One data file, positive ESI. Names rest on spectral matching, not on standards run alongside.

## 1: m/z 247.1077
86.0963	14
134.0811	6
174.0787	20 = C10H10N2O+•
175.0865	3 = C10H11N2O+ (C3H4O2 lost)
187.0864	3 = C11H11N2O+ (C2H4O2 lost)
201.1022	16 = C12H13N2O+ (CH2O2 lost)
203.1177	2
229.0970	67 = C13H13N2O2+ (H2O lost)
229.1333	7
247.1076	100 = precursor
-> Ion formula C13H15N2O3+; adduct and structure open. Confidence 1.00. Elutes at 2.1 min.

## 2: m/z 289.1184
84.0441	1
86.0597	1
98.0598	2 = C5H8NO+
116.0703	1
146.0810	1
228.1017	2 = C14H14NO2+ (CH3NO2 lost)
243.1128	2 = C14H15N2O2+ (CH2O2 lost)
245.1283	3 = C14H17N2O2+ (CO2 lost)
245.1647	1
261.1235	1
271.1076	34 = C15H15N2O3+ (H2O lost)
271.1283	3
271.1439	1
289.1183	100 = precursor
-> Ion formula C15H17N2O4+; adduct and structure open. Confidence 1.00. Elutes at 1.8 min.

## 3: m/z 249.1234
72.0805	6 = C4H10N+
144.0806	8 = C10H10N+
158.0963	14 = C11H12N+ (C2H5NO3 lost)
160.0755	3 = C10H10NO+ (C3H7NO2 lost)
172.0993	16 = C11H12N2+•
187.1228	42 = C12H15N2+ (CH2O3 lost)
189.1021	3 = C11H13N2O+ (C2H4O2 lost)
202.0861	10 = C12H12NO2+ (CH5NO lost)
203.1177	11 = C12H15N2O+ (CH2O2 lost)
205.1333	4 = C12H17N2O+ (CO2 lost)
213.1021	12 = C13H13N2O+ (2 H2O lost)
231.1127	24 = C13H15N2O2+ (H2O lost)
232.1330	15
249.1233	100 = precursor
-> Ion formula C13H17N2O3+; adduct and structure open. Confidence 1.00. Elutes at 1.8 min.

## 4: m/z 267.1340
59.0490	8 = C3H7O+
89.0595	8 = C4H9O2+
109.0646	5 = C7H9O+
113.0594	6 = C6H9O2+
117.0544	7 = C5H9O3+
163.0807	5
177.1020	5 = C10H13N2O+ (C3H6O3 lost)
207.1127	6 = C11H15N2O2+ (C2H4O2 lost)
221.1285	8 = C12H17N2O2+ (CH2O2 lost)
231.1126	5 = C13H15N2O2+ (2 H2O lost)
249.0327	5
249.1233	19 = C13H17N2O3+ (H2O lost)
250.1070	5 = C13H16NO4+ (NH3 lost)
267.1340	100 = precursor
-> Likely formula C13H18N2O4 ([M+H]+, ion C13H19N2O4+). Confidence 0.71. Elutes at 2.0 min.
Candidates for C13H18N2O4 [M+H]+, with the chance of each: Jenamidine C, CCC=C(CO)C1=CC(=O)N2CCCC(=O)C2(O)N1 6%; jenamidine B, CC(=CC(C)O)C1=CC(=O)N2CCCC(=O)C2(O)N1 6%; COc1cc(OC)nc(C2CCCCC2C(=O)O)n1 6%; none of these 82%

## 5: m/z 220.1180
60.0443	22 = C2H6NO+
82.0649	15 = C5H8N+
83.0489	58 = C5H7O+
84.0441	56 = C4H6NO+
86.0598	13 = C4H8NO+
98.0598	11 = C5H8NO+
110.0598	24 = C6H8NO+
111.0438	68 = C6H7O2+
126.0548	37 = C6H8NO2+ (C3H10O3 lost)
128.0704	78 = C6H10NO2+ (C3H8O3 lost)
152.0704	13 = C8H10NO2+ (CH8O3 lost)
170.0809	100 = C8H12NO3+ (CH6O2 lost)
188.0915	14 = C8H14NO4+ (CH4O lost)
188.1067	17
-> Likely formula C9H17NO5 ([M+H]+, ion C9H18NO5+). Likely class: Organooxygen compounds. Confidence 0.96. Elutes at 1.9 min.

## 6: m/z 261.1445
72.0805	100 = C4H10N+
84.0440	83 = C4H6NO+
116.0703	10 = C5H10NO2+
118.0859	68 = C5H12NO2+
144.0652	34 = C6H10NO3+
156.1018	5 = C8H14NO2+
184.0965	11 = C9H14NO3+ (C2H7NO2 lost)
198.1122	13 = C10H16NO3+ (CH5NO2 lost)
215.1176	13
217.1332	5
229.0969	10
243.1125	28
244.1177	14 = C11H18NO5+ (NH3 lost)
261.1446	14 = precursor
-> Likely formula C11H20N2O5 ([M+H]+, ion C11H21N2O5+). Likely class: Carboxylic acids and derivatives. Confidence 0.96. Elutes at 2.1 min.
Candidates for C11H20N2O5 [M+H]+, with the chance of each: COC(=O)C(N)CCC(=O)NC(C(=O)O)C(C)C (in silico) 12%; none of these 88%

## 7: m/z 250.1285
84.0441	53 = C4H6NO+
98.0598	50 = C5H8NO+
108.0442	25 = C6H6NO+
126.0547	100 = C6H8NO2+
140.0704	66 = C7H10NO2+
141.0543	36 = C7H9O3+
158.0810	82 = C7H12NO3+ (C3H8O3 lost)
176.1067	34
182.0810	93 = C9H12NO3+ (CH8O3 lost)
200.0703	40
200.0915	70 = C9H14NO4+ (CH6O2 lost)
232.0965	24
232.1329	40
250.1272	82 = precursor
-> Likely formula C10H19NO6 ([M+H]+, ion C10H20NO6+). Likely class: Organooxygen compounds. Confidence 0.96. Elutes at 1.9 min.

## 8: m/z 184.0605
66.0336	13 = C4H4N+
78.0336	12 = C5H4N+
87.0438	7 = C4H7O2+ (C4H3NO2 lost)
96.0441	4 = C5H6NO+ (C3H4O3 lost)
106.0285	35 = C6H4NO+ (C2H6O3 lost)
124.0391	9 = C6H6NO2+ (C2H4O2 lost)
124.0755	4
142.0498	100 = C6H8NO3+ (C2H2O lost)
170.0446	79 = C7H8NO4+ (CH2 lost)
184.0602	20 = precursor
-> Ion formula C8H10NO4+; adduct and structure open. Likely class: Pyridines and derivatives. Confidence 1.00. Elutes at 2.1 min.

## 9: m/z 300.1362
70.0649	2 = C4H8N+
110.0599	1 = C6H8NO+
124.0391	2 = C6H6NO2+
126.0547	2 = C6H8NO2+
166.0862	1 = C9H12NO2+
182.0811	1 = C9H12NO3+
226.1437	3 = C12H20NO3+ (C3H3Cl lost)
228.1380	2 = C15H18NO+ (H5ClO2 lost)
240.1591	2 = C13H22NO3+ (C2HCl lost)
246.1487	4 = C15H20NO2+ (H3ClO lost)
264.1594	6 = C15H22NO3+ (HCl lost)
282.1255	22 = C15H21ClNO2+ (H2O lost)
282.1698	1
300.1362	100 = precursor
-> Ion formula C15H23ClNO3+; adduct and structure open. Confidence 0.91. Elutes at 2.0 min.

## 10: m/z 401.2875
70.0647	5 = C4H8N+
72.0804	9 = C4H10N+
86.0960	18 = C5H12N+
111.0437	2 = C6H7O2+
130.0858	9 = C6H12NO2+
172.1076	15 = C7H14N3O2+
185.1643	19 = C10H21N2O+
189.1342	4 = C7H17N4O2+
213.1591	5 = C11H21N2O2+
271.1761	5 = C12H23N4O3+
285.1918	4 = C13H25N4O3+
333.1282	3
384.2599	4 = C18H34N5O4+ (NH3 lost)
401.2864	100 = precursor
-> Likely formula C18H36N6O4 ([M+H]+, ion C18H37N6O4+). Likely class: Polypeptides. Confidence 0.94. Elutes at 1.9 min.

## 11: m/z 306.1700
83.0727	1
96.0805	14 = C6H10N+
119.0853	2 = C9H11+
191.0701	2 = C11H11O3+
207.1255	1
212.1434	1 = C15H18N+ (C2H6O4 lost)
228.1381	3 = C15H18NO+ (C2H6O3 lost)
246.1489	1 = C15H20NO2+ (C2H4O2 lost)
256.1331	3 = C16H18NO2+ (CH6O2 lost)
274.1437	13 = C16H20NO3+ (CH4O lost)
288.1227	1
288.1596	2 = C17H22NO3+ (H2O lost)
289.1186	1
306.1700	100 = precursor
-> Likely formula C17H23NO4 ([M+H]+, ion C17H24NO4+). Confidence 0.78. Elutes at 2.1 min.
Candidates for C17H23NO4 [M+H]+, with the chance of each: COC1CC=C2CCN3CCCC4(O)COC(=O)C=C4C23C1 19%; none of these 81%

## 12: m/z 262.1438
72.0804	4 = C4H10N+
84.0440	4 = C4H6NO+
118.0859	3 = C5H12NO2+
121.0645	2 = C8H9O+
130.0649	4 = C9H8N+
153.0543	2 = C8H9O3+
158.0598	2 = C10H8NO+
159.0676	3 = C10H9NO+•
188.0913	5
202.0859	2 = C12H12NO2+ (C3H8O lost)
220.1178	3
244.0965	2
244.1328	5 = C15H18NO2+ (H2O lost)
262.1433	100 = precursor
-> Ion formula C15H20NO3+; adduct and structure open. Confidence 1.00. Elutes at 2.0 min.

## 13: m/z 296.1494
88.0389	14 = C3H6NO2+
126.0544	2 = C6H8NO2+
136.0612	6
160.0751	3 = C10H10NO+
178.0856	7 = C10H12NO2+
194.1168	4 = C11H16NO2+
218.1167	2 = C13H16NO2+ (C2H6O3 lost)
236.1272	11 = C13H18NO3+ (C2H4O2 lost)
238.1065	8 = C12H16NO4+ (C3H6O lost)
254.1378	3 = C13H20NO4+ (C2H2O lost)
278.1013	6
278.1377	4 = C15H20NO4+ (H2O lost)
278.1744	5
296.1483	100 = precursor
-> Ion formula C15H22NO5+; adduct and structure open. Confidence 0.98. Elutes at 1.8 min.

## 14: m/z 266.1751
70.0649	1 = C4H8N+
83.0488	1 = C5H7O+
111.0438	4 = C6H7O2+
124.0755	5 = C7H10NO+
180.1380	2 = C11H18NO+ (C4H6O2 lost)
181.1459	1
198.1122	11 = C10H16NO3+ (C5H8 lost)
206.1174	2 = C12H16NO2+ (C3H8O lost)
220.0963	2
220.1330	2 = C13H18NO2+ (C2H6O lost)
248.0914	3
248.1281	4
248.1644	2 = C15H22NO2+ (H2O lost)
266.1749	100 = precursor
-> Ion formula probably C15H24NO3+. Confidence 0.76. Elutes at 2.1 min.

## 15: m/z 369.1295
229.0968	5 = C13H13N2O2+
247.1075	5 = C13H15N2O3+
261.1234	4 = C14H17N2O3+
275.1025	9 = C14H15N2O4+ (C2H6O4 lost)
291.0974	11 = C14H15N2O5+ (C2H6O3 lost)
305.1131	5 = C15H17N2O5+ (CH2O2 + H2O lost)
307.1288	5 = C15H19N2O5+ (CH2O3 lost)
319.0924	16 = C15H15N2O6+ (CH6O2 lost)
323.1239	6 = C15H19N2O6+ (CH2O2 lost)
333.1079	9 = C16H17N2O6+ (2 H2O lost)
337.1028	17 = C15H17N2O7+ (CH4O lost)
351.1187	61 = C16H19N2O7+ (H2O lost)
351.1564	5
369.1294	100 = precursor
-> Likely formula C16H20N2O8 ([M+H]+, ion C16H21N2O8+). Confidence 0.84. Elutes at 2.0 min.

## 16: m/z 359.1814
72.0805	1 = C4H10N+
138.0548	2 = C7H8NO2+
144.0652	1 = C6H10NO3+
186.0997	4
199.1074	1 = C9H15N2O3+
200.1154	1
227.1387	14 = C11H19N2O3+
230.0897	1
245.1282	1 = C14H17N2O2+
271.1287	17 = C12H19N2O5+ (C4H8O2 lost)
300.1678	9 = C14H24N2O5+•
313.1394	1 = C14H21N2O6+ (C2H6O lost)
344.1577	6 = C15H24N2O7+•
359.1812	100 = precursor
-> Likely formula C16H26N2O7 ([M+H]+, ion C16H27N2O7+). Confidence 0.73. Elutes at 2.0 min.

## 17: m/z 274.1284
84.0805	29 = C5H10N+
86.0962	5 = C5H12N+
129.1021	6
152.0704	14 = C8H10NO2+
154.0861	7 = C8H12NO2+
164.0705	7 = C9H10NO2+
182.0810	13 = C9H12NO3+ (C3H8O3 lost)
200.0915	17 = C9H14NO4+ (C3H6O2 lost)
228.0863	5 = C10H14NO5+ (C2H6O lost)
228.1228	18 = C11H18NO4+ (CH2O2 lost)
238.1072	11 = C12H16NO4+ (2 H2O lost)
256.1178	5 = C12H18NO5+ (H2O lost)
259.1050	5 = C11H17NO6+•
274.1282	100 = precursor
-> Likely formula C12H19NO6 ([M+H]+, ion C12H20NO6+). Confidence 0.91. Elutes at 1.9 min.
Candidates for C12H19NO6 [M+H]+, with the chance of each: Mycosporine-GABA, COC1=C(NCCCC(=O)O)CC(O)(CO)CC1=O 37%; none of these 63%

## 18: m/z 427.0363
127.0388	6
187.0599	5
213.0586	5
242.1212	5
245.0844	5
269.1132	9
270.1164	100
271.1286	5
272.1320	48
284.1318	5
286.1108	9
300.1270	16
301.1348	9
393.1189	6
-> Unknown. Elutes at 2.1 min.

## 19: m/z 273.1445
82.0648	12 = C5H8N+
86.0598	12 = C4H8NO+
88.0754	35 = C4H10NO+
110.0598	37 = C6H8NO+
127.0864	10 = C6H11N2O+
140.0704	10 = C7H10NO2+
151.0864	11 = C8H11N2O+
169.0970	12 = C8H13N2O2+
182.0809	12 = C9H12NO3+ (C3H9NO2 lost)
213.1232	24 = C10H17N2O3+ (C2H4O2 lost)
214.1072	39 = C10H16NO4+ (C2H5NO lost)
231.1337	100 = C10H19N2O4+ (C2H2O lost)
255.1340	16 = C12H19N2O4+ (H2O lost)
273.1444	32 = precursor
-> Ion formula C12H21N2O5+; adduct and structure open. Confidence 0.99. Elutes at 1.8 min.

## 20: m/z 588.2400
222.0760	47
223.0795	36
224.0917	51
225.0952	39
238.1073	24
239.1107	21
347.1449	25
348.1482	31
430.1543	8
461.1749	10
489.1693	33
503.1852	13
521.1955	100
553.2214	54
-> No confident match or formula. Elutes at 1.8 min.

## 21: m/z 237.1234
115.0751	8 = C6H11O2+
120.0805	13 = C8H10N+
146.0598	6 = C9H8NO+ (C3H9NO2 lost)
149.1072	3 = C9H13N2+ (C3H4O3 lost)
158.0837	26 = C10H10N2+•
164.0704	4 = C9H10NO2+ (C3H7NO lost)
175.1228	4 = C11H15N2+ (CH2O3 lost)
176.1067	3 = C11H14NO+ (CH3NO2 lost)
177.0908	3 = C11H13O2+ (CH4N2O lost)
177.1020	5 = C10H13N2O+ (C2H4O2 lost)
191.1176	12 = C11H15N2O+ (CH2O2 lost)
219.0763	3
219.1126	43 = C12H15N2O2+ (H2O lost)
237.1232	100 = precursor
-> Likely formula C12H16N2O3 ([M+H]+, ion C12H17N2O3+). Confidence 0.81. Elutes at 1.8 min.

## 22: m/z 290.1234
84.0441	16 = C4H6NO+
96.0442	11 = C5H6NO+
98.0598	10 = C5H8NO+
109.0282	6 = C6H5O2+
111.0438	4 = C6H7O2+
126.0548	28 = C6H8NO2+
127.0387	4 = C6H7O3+
138.0548	100 = C7H8NO2+
144.0653	22 = C6H10NO3+
168.0654	16 = C8H10NO3+
186.0758	10 = C8H12NO4+
208.0969	4 = C11H14NO3+ (CH6O4 lost)
244.0970	4
272.1282	7
-> Likely formula C12H19NO7 ([M+H]+, ion C12H20NO7+). Confidence 0.76. Elutes at 2.1 min.
Candidates for C12H19NO7 [M+H]+, with the chance of each: CC(=O)N(C(=O)C1CC1)C1C(O)OC(CO)C(O)C1O (in silico) 11%; C=C(C)C(=O)N(C(C)=O)C1C(O)OC(CO)C(O)C1O (in silico) 3%; none of these 86%

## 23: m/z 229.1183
60.0442	25 = C2H6NO+
74.0597	18 = C3H8NO+
82.0648	22 = C5H8N+
83.0488	62 = C5H7O+
84.0441	70 = C4H6NO+
86.0597	14 = C4H8NO+
98.0597	15 = C5H8NO+
110.0598	44 = C6H8NO+
111.0438	79 = C6H7O2+
126.0547	48 = C6H8NO2+
128.0703	94 = C6H10NO2+
152.0704	22 = C8H10NO2+ (C2H7NO2 lost)
170.0809	100 = C8H12NO3+ (C2H5NO lost)
229.1185	14 = precursor
-> Ion formula C10H17N2O4+; adduct and structure open. Confidence 1.00. Elutes at 1.9 min.
Candidates for C10H18N2O5 [M+H-H2O]+, with the chance of each: CC(=O)NC1C(O)OC(C)C(O)C1NC(C)=O 7%; 2,4-diacetamido-2,4,6-trideoxy-altrose, CC(=O)NC1C(C)OC(O)C(NC(C)=O)C1O 5%; none of these 88%

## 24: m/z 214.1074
74.0234	21 = C2H4NO2+
80.0493	45 = C5H6N+
81.0697	12 = C6H9+
95.0853	28 = C7H11+
108.0806	10 = C7H10N+
112.0391	11 = C5H6NO2+
122.0962	91 = C8H12N+ (C2H4O4 lost)
123.0802	10 = C8H11O+ (C2H5NO3 lost)
126.0548	23 = C6H8NO2+ (C4H8O2 lost)
150.0912	27 = C9H12NO+ (CH2O2 + H2O lost)
154.0861	15 = C8H12NO2+ (piece *C1C(C(=C)C)CNC1C(=O)O)
168.1017	100 = C9H14NO2+ (CH2O2 lost)
196.0966	13 = C10H14NO3+ (H2O lost)
214.1071	82 = precursor
-> [M+H]+, C10H15NO4, C=C(C)C1CNC(C(=O)O)C1CC(=O)O, kainic acid [level 2]. (Organic acids and derivatives / Carboxylic acids and derivatives) Possibly an in-source product of scan 19. Elutes at 1.9 min.

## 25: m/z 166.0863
93.0571	4 = C6H7N+•
106.0649	6 = C7H8N+ (C2H4O2 lost)
108.0442	6 = C6H6NO+ (C3H6O lost)
120.0442	21 = C7H6NO+ (C2H6O lost)
120.0806	4 = C8H10N+ (CH2O2 lost)
122.0599	22 = C7H8NO+ (C2H4O lost)
123.0677	21 = C7H9NO+•
124.0755	5 = C7H10NO+ (C2H2O lost)
134.0599	9 = C8H8NO+ (CH4O lost)
136.0392	5 = C7H6NO2+ (C2H6 lost)
138.0912	7 = C8H12NO+ (CO lost)
148.1119	5
151.0627	25 = C8H9NO2+•
166.0862	100 = precursor
-> Ion formula C9H12NO2+; adduct and structure open. Confidence 1.00. Elutes at 2.0 min.

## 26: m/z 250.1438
98.0596	2 = C5H8NO+
126.0547	2 = C6H8NO2+
160.1115	2 = C11H14N+ (C3H6O3 lost)
176.0703	2 = C10H10NO2+ (C4H10O lost)
176.1066	6 = C11H14NO+ (C3H6O2 lost)
190.0859	2 = C11H12NO2+ (C3H8O lost)
190.1222	2 = C12H16NO+ (C2H4O2 lost)
204.1017	4 = C12H14NO2+ (C2H6O lost)
204.1379	4 = C13H18NO+ (CH2O2 lost)
206.1172	3 = C12H16NO2+ (C2H4O lost)
208.0965	2 = C11H14NO3+ (C3H6 lost)
232.0963	6
232.1327	7 = C14H18NO2+ (H2O lost)
250.1433	100 = precursor
-> Ion formula C14H20NO3+; adduct and structure open. Confidence 0.95. Elutes at 1.9 min.

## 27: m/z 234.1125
83.0490	4 = C5H7O+
110.0599	2 = C6H8NO+
111.0439	2 = C6H7O2+
142.0862	2 = C7H12NO2+ (C6H4O lost)
147.1041	2
148.0755	2 = C9H10NO+ (C4H6O2 lost)
149.0835	3
174.0912	2 = C11H12NO+ (C2H4O2 lost)
188.1068	31 = C12H14NO+ (CH2O2 lost)
190.1225	5 = C12H16NO+ (CO2 lost)
206.1174	4 = C12H16NO2+ (CO lost)
216.1017	7 = C13H14NO2+ (H2O lost)
216.1381	3
234.1122	100 = precursor
-> Ion formula C13H16NO3+; adduct and structure open. Confidence 1.00. Elutes at 2.1 min.

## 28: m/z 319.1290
98.0596	3 = C5H8NO+
110.0598	3 = C6H8NO+
170.0809	5 = C8H12NO3+
180.1015	6 = C10H14NO2+
241.0967	6 = C14H13N2O2+ (C2H6O3 lost)
242.1045	4
259.1074	8 = C14H15N2O3+ (C2H4O2 lost)
273.1232	6 = C15H17N2O3+ (CH2O2 lost)
275.1388	4 = C15H19N2O3+ (CO2 lost)
287.1024	7 = C15H15N2O4+ (CH4O lost)
291.1339	3 = C15H19N2O4+ (CO lost)
301.1180	45 = C16H17N2O4+ (H2O lost)
301.1537	5
319.1288	100 = precursor
-> Ion formula C16H19N2O5+; adduct and structure open. Confidence 1.00. Elutes at 2.1 min.

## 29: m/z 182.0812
80.0493	20 = C5H6N+
94.0649	26 = C6H8N+ (C3H4O3 lost)
96.0441	24 = C5H6NO+ (C4H6O2 lost)
108.0442	32 = C6H6NO+ (C3H6O2 lost)
110.0598	18 = C6H8NO+ (C3H4O2 lost)
112.0755	26 = C6H10NO+ (C3H2O2 lost)
122.0599	60 = C7H8NO+ (C2H4O2 lost)
136.0392	16 = C7H6NO2+ (C2H6O lost)
136.0756	25 = C8H10NO+ (CH2O2 lost)
138.0548	24 = C7H8NO2+ (C2H4O lost)
140.0704	50 = C7H10NO2+ (C2H2O lost)
150.0548	57 = C8H8NO2+ (CH4O lost)
164.1068	23
182.0810	100 = precursor
-> Ion formula C9H12NO3+; adduct and structure open. Confidence 0.99. Elutes at 1.9 min.

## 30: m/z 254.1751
70.0649	2 = C4H8N+
98.0597	1 = C5H8NO+
112.0867	9
113.0945	3
123.1040	2
168.1381	8 = C10H18NO+ (C4H6O2 lost)
180.1380	3 = C11H18NO+ (C3H6O2 lost)
194.0808	1
194.1173	1 = C11H16NO2+ (C3H8O lost)
208.1328	2 = C12H18NO2+ (C2H6O lost)
236.0916	3
236.1276	2
236.1642	10 = C14H22NO2+ (H2O lost)
254.1749	100 = precursor
-> Ion formula C14H24NO3+; adduct and structure open. Confidence 0.91. Elutes at 2.0 min.

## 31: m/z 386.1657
83.0490	10 = C5H7O+
85.0282	18 = C4H5O2+
87.0439	14 = C4H7O2+
99.0439	7 = C5H7O2+
111.0439	12 = C6H7O2+
113.0231	17 = C5H5O3+
116.0704	6
129.0545	7 = C6H9O3+
131.0338	8 = C5H7O4+
155.0337	100 = C7H7O4+
159.0288	7 = C6H7O5+
173.0443	48 = C7H9O5+
191.0548	13 = C7H11O6+
386.1709	34
-> Likely formula C14H24O11 ([M+NH4]+, ion C14H28NO11+). Likely class: Organooxygen compounds. Confidence 0.98. Elutes at 1.9 min.

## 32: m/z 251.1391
88.0389	28 = C3H6NO2+
146.0596	100 = C9H8NO+
189.1381	6 = C12H17N2+ (CH2O3 lost)
191.0808	6 = C10H11N2O2+ (C3H8O lost)
201.0652	4
205.1330	3
215.0809	4
219.0757	4
233.0914	10
233.1278	11 = C13H17N2O2+ (H2O lost)
251.1384	81 = precursor
-> Likely formula C13H18N2O3 ([M+H]+, ion C13H19N2O3+). Confidence 0.71. Elutes at 2.1 min.

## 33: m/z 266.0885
136.0616	41 = C5H6N5+
148.0616	5 = C6H6N5+
160.0615	7 = C7H6N5+
188.0564	100 = C8H6N5O+ (C2H6O3 lost)
192.0513	28 = C7H6N5O2+ (C3H6O2 lost)
194.1174	6
220.0827	30 = C9H10N5O2+ (CH2O2 lost)
220.0962	5
222.1852	7
234.0618	14 = C9H8N5O3+ (CH4O lost)
248.0914	15
248.1280	8
248.1645	7
266.0880	76 = precursor
-> Likely formula C10H11N5O4 ([M+H]+, ion C10H12N5O4+). Likely class: Carboxylic acids and derivatives. Confidence 0.96. Elutes at 1.9 min.
Candidates for C10H11N5O4 [M+H]+, with the chance of each: COC(=O)CC(Nc1ncnc2nc[nH]c12)C(=O)O (in silico) 10%; 2-(7H-purin-6-ylamino)pentanedioic acid, O=C(O)CCC(Nc1ncnc2nc[nH]c12)C(=O)O 4%; none of these 86%

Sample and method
Mass spectrometer: Orbitrap Fusion Lumos
Material: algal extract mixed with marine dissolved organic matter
Method: positive mode, MS2, Orbitrap Fusion Lumos
Project: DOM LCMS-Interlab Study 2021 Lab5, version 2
